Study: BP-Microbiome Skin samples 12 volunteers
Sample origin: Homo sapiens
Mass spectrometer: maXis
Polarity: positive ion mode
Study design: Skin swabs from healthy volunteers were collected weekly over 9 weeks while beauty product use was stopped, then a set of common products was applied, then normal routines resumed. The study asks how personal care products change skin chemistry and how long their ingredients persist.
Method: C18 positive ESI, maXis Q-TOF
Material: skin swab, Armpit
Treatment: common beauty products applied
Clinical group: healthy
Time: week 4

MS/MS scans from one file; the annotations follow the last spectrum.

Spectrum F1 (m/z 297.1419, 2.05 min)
83.9618	2
93.9646	1
120.9971	1
123.0530	5	C4H8N2NaO+
132.9005	2
134.9133	1
151.0516	2
152.0297	6
169.0582	13	C5H10N2NaO3+
169.0846	1
170.0635	1
189.0132	1
193.0576	1	C7H10N2NaO3+
194.0378	2
195.0466	2
210.0864	2
211.0675	4	C7H12N2NaO4+ loss of C5H10O
211.7753	1
216.0316	1
218.0935	2
233.0462	2
235.1296	2
243.0194	1
245.9474	2
249.2128	1
252.0010	1
252.1226	1	C11H19NNaO4+ loss of CH3NO
257.0817	1
262.1057	2
279.1316	9	C12H20N2NaO4+ loss of H2O
280.1189	7
281.1239	2
282.3533	2
287.1300	2
297.1430	100	C12H22N2NaO5+ precursor
Spectrum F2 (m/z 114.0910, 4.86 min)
86.0606	33	C4H8NO+ loss of C2H4
89.9825	25
97.0634	41	C6H9O+ loss of NH3
114.0907	100	C6H12NO+ precursor
Spectrum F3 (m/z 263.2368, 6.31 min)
81.0693	9	C6H9+
83.0827	10
91.0543	10	C7H7+
95.0877	10
107.0822	11
109.1035	21
110.1024	8
113.0948	8	C7H13O+
118.9788	9
119.0872	8
121.1023	6	C9H13+
123.1159	18	C9H15+
125.1253	7
129.1350	6
133.0961	12
135.1178	22	C10H15+
148.1221	5
149.1335	10	C11H17+
149.1521	9
149.8496	5
161.1288	8
165.1173	8
165.1658	6
171.1201	8
175.1415	13
178.0725	9
189.1666	10
191.1870	6
205.0833	10
219.2079	6
235.1574	8
242.1838	10
245.2268	80	C18H29+ loss of H2O
246.2351	18
261.1234	6
263.2364	100	C18H31O+ precursor
Spectrum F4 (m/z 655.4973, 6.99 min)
80.9493	6
99.0772	7
101.0985	12
102.1016	5
106.0540	6
115.1115	80	C7H15O+
116.1126	5
117.0899	30	C6H13O2+
126.1011	6
127.1547	5
133.0869	5	C6H13O3+
135.1051	7
159.1350	6
173.1542	100	C10H21O2+
174.1569	11
175.1315	5	C9H19O3+
177.1161	7
183.2101	6	C13H27+
215.1737	6
231.1934	66	C13H27O3+
232.1978	11
234.1797	5
249.2020	11
289.2361	13	C16H33O4+
290.2412	9
296.0747	5
305.9451	5
347.2818	14	C19H39O5+
349.2581	5	C18H37O6+
365.2419	5
406.3177	5
541.3907	5	C27H57O10+
545.0346	5
601.4554	5
641.4811	6	C33H69O11+ loss of CH2
655.4980	17	C34H71O11+ precursor

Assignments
F1 (297.1419): Ion C12H22N2NaO5+, likely [M+Na]+ of C12H22N2O5; structure open.
Candidates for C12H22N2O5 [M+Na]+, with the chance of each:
  N(2)-(3-hydroxy-3-methylhexanoyl)-glutamine, CCCC(C)(O)CC(=O)NC(CCC(N)=O)C(=O)O, p=0.30
  5-amino-2-(3-hydroxyheptanoylamino)-5-oxopentanoic acid, CCCCC(O)CC(=O)NC(CCC(N)=O)C(=O)O (in silico), p=0.05
  something else, p=0.65
F2 (114.0910): Ion C6H12NO+, likely [M+H]+ of C6H11NO; structure open. Estimated probability 0.90.
Candidates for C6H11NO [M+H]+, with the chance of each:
  1,2-dimethylcyclopropane-1-carboxamide, CC1CC1(C)C(N)=O, p=0.09
  1-Ethyl-2-pyrrolidinone, CCN1CCCC1=O, p=0.07
  1-(3-methylazetidin-2-yl)ethanone, CC(=O)C1NCC1C, p=0.03
  something else, p=0.81
F3 (263.2368): Composition C18H31O+; not identified further.
F4 (655.4973): Ion C34H71O11+, likely [M+H]+ of C34H70O11; structure open. Likely class: Organooxygen compounds.
Candidates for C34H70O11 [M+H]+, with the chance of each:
  CCCCOC(C)COC(C)COC(C)COC(C)COC(C)COC(C)COC(C)COC(C)COC(C)COC(C)CO, p=0.23
  CCCCOCC(C)OCC(C)OCC(C)OCC(C)OCC(C)OCC(C)OCC(C)OCC(C)OCC(C)OCC(C)O (in silico), p=0.08
  something else, p=0.69
